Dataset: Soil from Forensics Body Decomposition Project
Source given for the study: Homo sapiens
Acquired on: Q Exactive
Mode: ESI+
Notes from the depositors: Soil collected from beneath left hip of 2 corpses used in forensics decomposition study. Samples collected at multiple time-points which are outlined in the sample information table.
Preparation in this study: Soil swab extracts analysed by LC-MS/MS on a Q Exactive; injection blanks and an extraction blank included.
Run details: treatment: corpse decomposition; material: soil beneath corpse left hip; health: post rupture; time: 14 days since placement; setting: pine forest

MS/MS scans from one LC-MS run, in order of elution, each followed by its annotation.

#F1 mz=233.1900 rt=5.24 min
intense, > 20 %:
81.0704 [C6H9+]; 93.0703 [C7H9+]; 95.0859 [C7H11+]; 107.0858 [C8H11+]; 109.1015 [C8H13+]; 121.1014; 133.0648 [C9H9O+]; 133.1012; 135.1168; 215.1792 [C16H23+ loss of H2O]; 233.1898 [precursor]
moderate, 5–20 %:
79.0548 [C6H7+]; 119.0857 [C9H11+]; 123.1169 [C9H15+]; 149.1324 [C11H17+ loss of C5H8O]; 159.1167 [C12H15+ loss of C4H10O]; 179.1065; 217.1952
ID: The ion is C16H25O+.

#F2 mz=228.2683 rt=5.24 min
intense, > 20 %:
116.1436 [C7H18N+]; 228.2684 [precursor]
moderate, 5–20 %:
109.1014
faint, ≤ 5 %:
81.0704; 83.0863 [C6H11+]; 95.0859; 110.1060; 117.1470; 119.0861; 147.0806; 148.0866; 155.1067; 173.1173; 189.1131; 211.2090
ID: The ion is C15H34N+. Class: Organonitrogen compounds.

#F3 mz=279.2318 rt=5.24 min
intense, > 20 %:
81.0704 [C6H9+]; 83.0861 [C6H11+]; 93.0703 [C7H9+]; 95.0859 [C7H11+]; 97.1016 [C7H13+]; 107.0858 [C8H11+]; 109.1014 [C8H13+]; 121.1013; 123.1169 [C9H15+]; 133.1012; 135.1168; 149.0960 [C10H13O+]; 245.2262; 279.2315 [precursor]
moderate, 5–20 %:
79.0548 [C6H7+]; 119.0857 [C9H11+]; 135.0804 [C9H11O+]; 219.2104 [C16H27+ loss of C2H4O2]
ID: The ion is C18H31O2+. Class: Fatty Acyls.

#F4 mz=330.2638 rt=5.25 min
intense, > 20 %:
81.0704 [C6H9+]; 93.0703 [C7H9+]; 95.0859 [C7H11+]; 97.1015 [C7H13+]; 107.0858 [C8H11+]; 109.1014 [C8H13+]; 121.1013; 125.0961 [C8H13O+]; 127.1118 [C8H15O+]; 133.1011; 179.1428 [C12H19O+]; 189.1119 [C9H17O4+]; 277.2158 [C18H29O2+ loss of 2 H2O + NH3]; 278.2191; 295.2263 [C18H31O3+ loss of H2O + NH3]
moderate, 5–20 %:
83.0860 [C6H11+]; 151.1116 [C10H15O+]; 193.1586
ID: C18H36NO4+; most likely C18H32O4 as [M+NH4]+. No structure assigned.

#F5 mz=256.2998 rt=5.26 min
intense, > 20 %:
256.2996 [precursor]
moderate, 5–20 %:
144.1746 [C9H22N+]
faint, ≤ 5 %:
81.0705; 83.0861 [C6H11+]; 95.0859; 97.1016 [C7H13+]; 109.1014; 145.1779; 186.2216 [C12H28N+ loss of C5H10]; 215.0854; 230.2473; 242.1087; 243.1128
ID: The ion is C17H38N+. Class: Organonitrogen compounds.

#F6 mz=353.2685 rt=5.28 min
intense, > 20 %:
79.0548 [C6H7+]; 81.0704 [C6H9+]; 83.0861 [C6H11+]; 93.0703 [C7H9+]; 95.0860 [C7H11+]; 107.0858 [C8H11+]; 109.1015 [C8H13+]; 121.1013; 123.1169 [C9H15+]; 127.1118 [C8H15O+]; 135.1168; 149.1324 [C11H17+]; 153.1273 [C10H17O+]; 167.1429 [C11H19O+]; 169.1222 [C10H17O2+]; 233.2262 [C17H29+]; 279.2316 [C18H31O2+ loss of C3H6O2]; 353.2681 [precursor]
ID: The ion is C21H37O4+.

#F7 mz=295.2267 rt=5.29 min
intense, > 20 %:
79.0548 [C6H7+]; 81.0704 [C6H9+]; 93.0703 [C7H9+]; 95.0495 [C6H7O+]; 95.0859 [C7H11+]; 107.0858 [C8H11+]; 133.1011; 151.1116 [C10H15O+]; 161.1323 [C12H17+]; 277.2159 [C18H29O2+ loss of H2O]; 278.2192
moderate, 5–20 %:
81.0340 [C5H5O+]; 83.0860 [C6H11+]; 105.0702 [C8H9+]; 109.1014 [C8H13+]; 121.1013; 135.1168; 147.1167 [C11H15+]
ID: The ion is C18H31O3+. Class: Fatty Acyls.

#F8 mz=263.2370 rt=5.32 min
intense, > 20 %:
81.0704 [C6H9+]; 95.0859 [C7H11+]; 109.1014 [C8H13+]; 121.1013; 123.1169 [C9H15+]; 133.1012; 245.2261 [C18H29+ loss of H2O]; 263.2366 [precursor]
moderate, 5–20 %:
93.0703 [C7H9+]; 107.0858 [C8H11+]; 119.0857 [C9H11+]; 135.1168; 147.1167 [C11H15+]; 149.1324 [C11H17+]; 161.1324 [C12H17+]; 163.1480 [C12H19+]; 175.1481 [C13H19+ loss of C5H12O]; 246.2296
ID: The ion is C18H31O+. Class: Fatty Acyls. May be an in-source fragment.

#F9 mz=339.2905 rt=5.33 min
intense, > 20 %:
81.0704 [C6H9+]; 83.0861 [C6H11+]; 93.0703 [C7H9+]; 95.0860 [C7H11+]; 97.1016 [C7H13+]; 107.0858 [C8H11+]; 109.1015 [C8H13+]; 121.1013; 135.1168; 277.2160 [C18H29O2+ loss of C3H10O]; 295.2266 [C18H31O3+ loss of C3H8]; 321.2417; 324.0958; 339.2908 [precursor]
moderate, 5–20 %:
123.1185; 149.1325 [C11H17+]; 283.1452; 303.2309
ID: Ion formula probably C21H39O3+.

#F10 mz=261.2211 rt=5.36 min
intense, > 20 %:
81.0704 [C6H9+]; 93.0703 [C7H9+]; 95.0860 [C7H11+]; 107.0858 [C8H11+]; 109.1015 [C8H13+]; 121.1013; 135.1168; 219.1166; 243.2105 [C18H27+ loss of H2O]; 261.2210 [precursor]
moderate, 5–20 %:
79.0548 [C6H7+]; 119.0857 [C9H11+]; 131.0856 [C10H11+]; 133.1012; 147.1167 [C11H15+]; 149.1324 [C11H17+]; 161.1324 [C12H17+]; 245.2263
ID: The ion is C18H29O+.

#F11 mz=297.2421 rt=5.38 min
intense, > 20 %:
81.0704 [C6H9+]; 95.0859 [C7H11+]; 153.1273 [C10H17O+]; 183.1378 [C11H19O2+]; 251.2366 [C17H31O+ loss of CH2O2]; 279.2315 [C18H31O2+ loss of H2O]
moderate, 5–20 %:
83.0861 [C6H11+]; 93.0703 [C7H9+]; 107.0858 [C8H11+]; 109.1014 [C8H13+]; 121.1013; 123.1169 [C9H15+]; 135.1168; 169.1585 [C11H21O+]; 184.1412; 233.2260 [C17H29+ loss of CH2O2 + H2O]; 261.2210 [C18H29O+ loss of 2 H2O]; 280.2348
ID: The ion is C18H33O3+.

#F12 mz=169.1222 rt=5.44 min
intense, > 20 %:
81.0705 [C6H9+ loss of C4H8O2]; 113.0599 [C6H9O2+ loss of C4H8]; 169.1222 [precursor]
moderate, 5–20 %:
79.0548 [C6H7+ loss of C4H10O2]; 83.0861 [C6H11+ loss of C4H6O2]; 89.0714; 93.0703 [C7H9+ loss of C3H8O2]; 97.1015 [C7H13+ loss of C3H4O2]; 99.0445 [C5H7O2+ loss of C5H10]; 107.0858 [C8H11+ loss of C2H6O2]; 109.1014 [C8H13+ loss of C2H4O2]; 125.0962 [C8H13O+ loss of C2H4O]; 127.0755 [C7H11O2+ loss of C3H6]; 130.1591; 135.0805 [C9H11O+ loss of CH6O]
faint, ≤ 5 %:
81.0341 [C5H5O+ loss of C5H12O]; 85.1017 [C6H13+ loss of C4H4O2]; 95.0859 [C7H11+ loss of C3H6O2]
ID: C10H17O2+; most likely C10H16O2 as [M+H]+. No structure assigned.

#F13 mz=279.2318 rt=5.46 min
intense, > 20 %:
79.0548 [C6H7+]; 81.0704 [C6H9+]; 83.0861 [C6H11+]; 93.0703 [C7H9+]; 95.0859 [C7H11+]; 97.1016 [C7H13+]; 107.0858 [C8H11+]; 109.1014 [C8H13+]; 121.1013; 123.1169 [C9H15+]; 135.1168; 141.1273 [C9H17O+]; 149.1324 [C11H17+]; 233.2261 [C17H29+ loss of CH2O2]
moderate, 5–20 %:
133.1012; 137.1324 [C10H17+]; 167.1429 [C11H19O+]; 279.2317 [precursor]
ID: The ion is C18H31O2+. Class: Fatty Acyls.

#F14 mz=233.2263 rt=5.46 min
intense, > 20 %:
79.0548 [C6H7+]; 81.0704 [C6H9+]; 93.0703 [C7H9+]; 95.0859 [C7H11+]; 107.0858 [C8H11+]; 109.1014 [C8H13+]; 121.1013; 135.1168; 149.1324 [C11H17+ loss of C6H12]; 233.2261 [precursor]
moderate, 5–20 %:
83.0861 [C6H11+]; 122.1047; 123.1168 [C9H15+]; 136.1201; 137.1325 [C10H17+ loss of C7H12]; 151.1481 [C11H19+ loss of C6H10]; 163.1481 [C12H19+ loss of C5H10]; 191.1791 [C14H23+ loss of C3H6]
ID: The ion is C17H29+.
Candidates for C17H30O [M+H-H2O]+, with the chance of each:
0.10 heptadeca-7,9,12-trien-6-ol, CCCCC=CCC=CC=CC(O)CCCCC
0.04 C=CCCCCCC(O)C=CC=CCCCCC (in silico)
0.86 something else

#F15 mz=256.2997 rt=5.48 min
intense, > 20 %:
256.2996 [precursor]
moderate, 5–20 %:
144.1746 [C9H22N+]
faint, ≤ 5 %:
81.0704; 83.0860 [C6H11+]; 95.0860; 97.1015 [C7H13+]; 109.1014; 145.1782; 186.2215 [C12H28N+ loss of C5H10]; 200.2008
ID: The ion is C17H38N+. Class: Organonitrogen compounds.

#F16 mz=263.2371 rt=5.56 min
intense, > 20 %:
81.0704 [C6H9+]; 83.0860 [C6H11+]; 93.0713; 95.0860 [C7H11+]; 97.1016 [C7H13+]; 107.0858 [C8H11+]; 109.1015 [C8H13+]; 121.1013; 123.1169 [C9H15+]; 133.1012; 135.1168; 147.1167 [C11H15+]; 149.1344; 161.1324 [C12H17+]; 245.2261 [C18H29+ loss of H2O]; 263.2367 [precursor]
moderate, 5–20 %:
119.0857 [C9H11+]; 163.1480 [C12H19+]
ID: The ion is C18H31O+. Class: Fatty Acyls. May be an in-source fragment.

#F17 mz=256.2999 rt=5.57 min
intense, > 20 %:
256.2995 [precursor]
moderate, 5–20 %:
144.1746 [C9H22N+]
faint, ≤ 5 %:
81.0704; 95.0860; 109.1013; 145.1781; 186.2216 [C12H28N+ loss of C5H10]; 201.1635
ID: The ion is C17H38N+. Class: Organonitrogen compounds.

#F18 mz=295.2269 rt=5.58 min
intense, > 20 %:
81.0704 [C6H9+]; 83.0860 [C6H11+]; 93.0703 [C7H9+]; 95.0859 [C7H11+]; 97.1015 [C7H13+]; 107.0858 [C8H11+]; 109.1014 [C8H13+]; 121.1013; 123.1169 [C9H15+]; 125.0962 [C8H13O+]; 133.1012; 135.1168; 145.1011 [C11H13+]; 179.1429 [C12H19O+]; 183.1378 [C11H19O2+]; 277.2159 [C18H29O2+ loss of H2O]; 279.2317; 295.2260 [precursor]
ID: The ion is C18H31O3+.

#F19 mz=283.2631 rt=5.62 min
intense, > 20 %:
81.0704 [C6H9+]; 83.0861 [C6H11+]; 85.1017 [C6H13+]; 93.0703 [C7H9+]; 95.0860 [C7H11+]; 97.1016 [C7H13+]; 107.0858 [C8H11+]; 109.1015 [C8H13+]; 111.1171 [C8H15+]; 121.1013; 123.1170 [C9H15+]; 125.0978; 135.1169; 149.1325 [C11H17+]; 163.1502; 186.2215; 247.2418 [C18H31+ loss of 2 H2O]; 265.2521 [C18H33O+ loss of H2O]
ID: C18H34O2, [M+H]+: FA 18:1 or an isomer (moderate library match). The chain is known only by its carbons and double bonds. Class: fatty acid.

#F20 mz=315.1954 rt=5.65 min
intense, > 20 %:
187.1115 [C13H15O+]; 315.1968 [precursor]
moderate, 5–20 %:
147.0803 [C10H11O+]; 149.0960; 188.1149; 199.1115 [C14H15O+]; 213.1270 [C15H17O+]; 227.1428 [C16H19O+ loss of C4H8O2]; 253.1946 [C19H25+ loss of CH2O3]; 269.1895 [C19H25O+ loss of CH2O2]; 271.2051 [C19H27O+ loss of CO2]
faint, ≤ 5 %:
131.0854 [C10H11+]; 270.1930
ID: C20H26O3, [M+H]+: 1,4a-dimethyl-9-oxo-7-propan-2-yl-3,4,10,10a-tetrahydro-2H-phenanthrene-1-carboxylic acid or an isomer (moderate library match). CC(C)c1ccc2c(c1)C(=O)CC1C(C)(C(=O)O)CCCC21C. (Lipids and lipid-like molecules / Prenol lipids)

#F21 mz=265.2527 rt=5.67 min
intense, > 20 %:
81.0704 [C6H9+]; 83.0861 [C6H11+]; 95.0859 [C7H11+]; 97.1016 [C7H13+]; 109.1015 [C8H13+]; 121.1013; 135.1168; 247.2417 [C18H31+ loss of H2O]; 265.2522 [precursor]
moderate, 5–20 %:
79.0548 [C6H7+]; 93.0703 [C7H9+]; 97.0652 [C6H9O+]; 107.0858 [C8H11+]; 111.0807 [C7H11O+]; 111.1170 [C8H15+]; 123.1169 [C9H15+]; 149.1324 [C11H17+]; 248.2450
ID: The ion is C18H33O+. Class: Fatty Acyls.

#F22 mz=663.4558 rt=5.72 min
intense, > 20 %:
383.1404 [C22H24O4P+]; 439.2029 [C26H32O4P+]; 495.2655 [C30H40O4P+]; 496.2689; 551.3282 [C34H48O4P+]; 552.3317; 607.3906 [C38H56O4P+ loss of C4H8]
moderate, 5–20 %:
81.0705; 95.0859; 109.1027; 327.0777 [C18H16O4P+]; 384.1438; 440.2065; 608.3945
faint, ≤ 5 %:
121.1015; 497.2734
ID: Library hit: Tris(2,4-di-tert-butylphenyl)phosphate; C42H63O4P; [M+H]+; C(C)(C)(C)c1cc(C(C)(C)C)ccc1OP(=O)(Oc1ccc(C(C)(C)C)cc1C(C)(C)C)Oc1ccc(C(C)(C)C)cc1C(C)(C)C. (Organic acids and derivatives > Organic phosphoric acids and derivatives)

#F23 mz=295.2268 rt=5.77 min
intense, > 20 %:
81.0704 [C6H9+]; 83.0861 [C6H11+]; 85.1025; 93.0703 [C7H9+]; 95.0859 [C7H11+]; 97.1016 [C7H13+]; 107.0858 [C8H11+]; 109.1014 [C8H13+]; 121.1013; 133.1012; 135.1168; 149.1324 [C11H17+]; 165.1296; 179.1428 [C12H19O+]; 183.1380 [C11H19O2+]; 277.2159 [C18H29O2+ loss of H2O]; 279.2317; 295.2270 [precursor]
ID: The ion is C18H31O3+. May be an in-source fragment.

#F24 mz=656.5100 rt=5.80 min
intense, > 20 %:
79.0548 [C6H7+]; 81.0704 [C6H9+]; 83.0860 [C6H11+]; 93.0703 [C7H9+]; 95.0859 [C7H11+]; 97.1015 [C7H13+]; 107.0857 [C8H11+]; 109.1014 [C8H13+]; 121.1012; 123.1169 [C9H15+]; 125.0976; 133.1011; 135.1167; 213.1118 [C11H17O4+]; 279.2314 [C18H31O2+]; 325.2369 [C19H33O4+]; 353.2680 [C21H37O4+]; 603.4613 [C37H63O6+ loss of 2 H2O + NH3]
ID: The ion is C37H70NO8+. Class: Fatty Acyls.

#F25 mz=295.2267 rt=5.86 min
intense, > 20 %:
81.0704 [C6H9+]; 83.0861 [C6H11+]; 93.0704 [C7H9+]; 95.0859 [C7H11+]; 97.1016 [C7H13+]; 99.0808 [C6H11O+]; 107.0859 [C8H11+]; 109.1015 [C8H13+]; 121.1013; 125.0962 [C8H13O+]; 133.1012; 135.1168; 137.0960 [C9H13O+]; 151.1116 [C10H15O+]; 183.1406; 277.2160 [C18H29O2+ loss of H2O]; 279.2314; 295.2267 [precursor]
ID: The ion is C18H31O3+.

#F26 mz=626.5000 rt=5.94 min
intense, > 20 %:
81.0704 [C6H9+]; 83.0862 [C6H11+]; 93.0703 [C7H9+]; 95.0860 [C7H11+]; 97.1016 [C7H13+]; 107.0859 [C8H11+]; 109.1015 [C8H13+]; 119.0857 [C9H11+]; 121.1014; 123.1185; 125.0962 [C8H13O+]; 133.1013; 135.1169; 183.1381 [C11H19O2+]; 277.2208; 279.2316 [C18H31O2+]; 293.2108 [C18H29O3+]; 295.2268 [C18H31O3+]
ID: C36H68NO7+; most likely C36H64O7 as [M+NH4]+. No structure assigned. Class: Fatty Acyls.

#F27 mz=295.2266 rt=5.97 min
intense, > 20 %:
79.0556; 81.0704 [C6H9+]; 83.0861 [C6H11+]; 93.0714; 95.0859 [C7H11+]; 107.0859 [C8H11+]; 109.1014 [C8H13+]; 113.0964 [C7H13O+]; 119.0857 [C9H11+]; 121.1013; 133.1012; 135.1169; 149.1324 [C11H17+]; 169.1223 [C10H17O2+]; 183.1378 [C11H19O2+]; 277.2159 [C18H29O2+ loss of H2O]; 279.2316; 295.2265 [precursor]
ID: The ion is C18H31O3+.

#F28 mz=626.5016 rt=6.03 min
intense, > 20 %:
81.0705 [C6H9+]; 83.0860 [C6H11+]; 93.0704 [C7H9+]; 95.0859 [C7H11+]; 97.1027; 107.0858 [C8H11+]; 109.1014 [C8H13+]; 119.0858 [C9H11+]; 121.1013; 123.1171 [C9H15+]; 133.1013; 135.1168; 137.0961 [C9H13O+]; 139.1119 [C9H15O+]; 151.1137; 277.2208; 279.2316 [C18H31O2+]; 295.2262 [C18H31O3+]
ID: The ion is C36H68NO7+. Class: Fatty Acyls.

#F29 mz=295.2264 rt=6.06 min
intense, > 20 %:
81.0704 [C6H9+]; 83.0861 [C6H11+]; 85.0654 [C5H9O+]; 93.0703 [C7H9+]; 95.0860 [C7H11+]; 99.0808 [C6H11O+]; 107.0859 [C8H11+]; 109.1015 [C8H13+]; 121.1015; 125.0964 [C8H13O+]; 133.1015; 135.1170; 137.0961 [C9H13O+]; 151.1117 [C10H15O+]; 163.1119 [C11H15O+]; 277.2161 [C18H29O2+ loss of H2O]; 279.2316; 295.2268 [precursor]
ID: The ion is C18H31O3+.
